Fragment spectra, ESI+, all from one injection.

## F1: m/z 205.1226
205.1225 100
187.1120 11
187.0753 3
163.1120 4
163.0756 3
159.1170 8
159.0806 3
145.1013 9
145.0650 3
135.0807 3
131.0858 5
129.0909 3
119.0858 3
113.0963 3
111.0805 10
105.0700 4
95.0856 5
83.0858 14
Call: Ion formula C13H17O2+; adduct and structure open. Estimated probability 1.00. tR 6.0 min.
Peak assignments: m/z 83.0858 C6H11+; m/z 95.0856 C7H11+; m/z 105.0700 C8H9+; m/z 111.0805 C7H11O+; m/z 113.0963 C7H13O+; m/z 119.0858 C9H11+; m/z 129.0909 C7H13O2+; m/z 131.0858 C10H11+; m/z 135.0807 C9H11O+; m/z 145.0650 C10H9O+; m/z 145.1013 C11H13+; m/z 159.0806 C11H11O+; m/z 159.1170 C12H15+; m/z 163.0756 C10H11O2+; m/z 163.1120 C11H15O+; m/z 187.1120 C13H15O+; m/z 205.1225 precursor

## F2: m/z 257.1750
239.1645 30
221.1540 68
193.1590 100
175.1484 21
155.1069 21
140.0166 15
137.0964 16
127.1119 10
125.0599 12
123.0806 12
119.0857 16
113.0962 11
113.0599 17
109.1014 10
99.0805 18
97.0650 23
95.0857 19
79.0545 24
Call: Ion formula C14H25O4+; adduct and structure open. Estimated probability 1.00. tR 6.0 min.
Peak assignments: m/z 79.0545 C6H7+; m/z 95.0857 C7H11+; m/z 97.0650 C6H9O+; m/z 99.0805 C6H11O+; m/z 109.1014 C8H13+; m/z 113.0599 C6H9O2+; m/z 113.0962 C7H13O+; m/z 119.0857 C9H11+; m/z 123.0806 C8H11O+; m/z 125.0599 C7H9O2+; m/z 127.1119 C8H15O+; m/z 137.0964 C9H13O+; m/z 155.1069 C9H15O2+; m/z 175.1484 C13H19+; m/z 193.1590 C13H21O+; m/z 221.1540 C14H21O2+; m/z 239.1645 C14H23O3+

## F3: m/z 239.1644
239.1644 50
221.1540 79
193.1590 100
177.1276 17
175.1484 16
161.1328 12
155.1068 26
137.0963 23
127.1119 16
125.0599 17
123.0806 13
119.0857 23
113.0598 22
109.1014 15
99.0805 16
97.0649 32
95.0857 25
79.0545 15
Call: Ion formula C14H23O3+; adduct and structure open. Estimated probability 1.00. tR 6.0 min.
Peak assignments: m/z 79.0545 C6H7+; m/z 95.0857 C7H11+; m/z 97.0649 C6H9O+; m/z 99.0805 C6H11O+; m/z 109.1014 C8H13+; m/z 113.0598 C6H9O2+; m/z 119.0857 C9H11+; m/z 123.0806 C8H11O+; m/z 125.0599 C7H9O2+; m/z 127.1119 C8H15O+; m/z 137.0963 C9H13O+; m/z 155.1068 C9H15O2+; m/z 161.1328 C12H17+; m/z 175.1484 C13H19+; m/z 177.1276 C12H17O+; m/z 193.1590 C13H21O+; m/z 221.1540 C14H21O2+; m/z 239.1644 precursor

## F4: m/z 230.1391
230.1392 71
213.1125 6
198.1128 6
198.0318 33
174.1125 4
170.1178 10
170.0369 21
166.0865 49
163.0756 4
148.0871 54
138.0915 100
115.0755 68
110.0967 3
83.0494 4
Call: Ion formula C11H20NO4+; adduct and structure open. Estimated probability 0.99. tR 6.0 min.
Peak assignments: m/z 83.0494 C5H7O+; m/z 115.0755 C6H11O2+; m/z 138.0915 C8H12NO+; m/z 166.0865 C9H12NO2+; m/z 170.1178 C9H16NO2+; m/z 174.1125 C8H16NO3+; m/z 198.1128 C10H16NO3+; m/z 213.1125 C11H17O4+; m/z 230.1392 precursor

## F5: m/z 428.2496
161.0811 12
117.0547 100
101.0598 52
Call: Likely formula C18H34O10 ([M+NH4]+, ion C18H38NO10+). Estimated probability 0.94. tR 6.0 min.
Peak assignments: m/z 101.0598 C5H9O2+; m/z 117.0547 C5H9O3+; m/z 161.0811 C7H13O4+
Possible structures for C18H34O10 [M+NH4]+ (probability): COC(=O)COCCOCCOCCOCCOCCOCCOCC(C)=O (in silico), p=0.07; CCOC(=O)CCOCCOCCOCCOCCOCCOCC(=O)OC, p=0.06; other, p=0.87

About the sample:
Source given for the study: environmental samples
Mass spectrometer: Q Exactive
Study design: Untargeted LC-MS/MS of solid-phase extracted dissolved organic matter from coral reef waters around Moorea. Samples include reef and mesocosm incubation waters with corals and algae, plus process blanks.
Setting: coral reef, Moorea
Material: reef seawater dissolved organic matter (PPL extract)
Extract: solid-phase extraction (PPL)
Study: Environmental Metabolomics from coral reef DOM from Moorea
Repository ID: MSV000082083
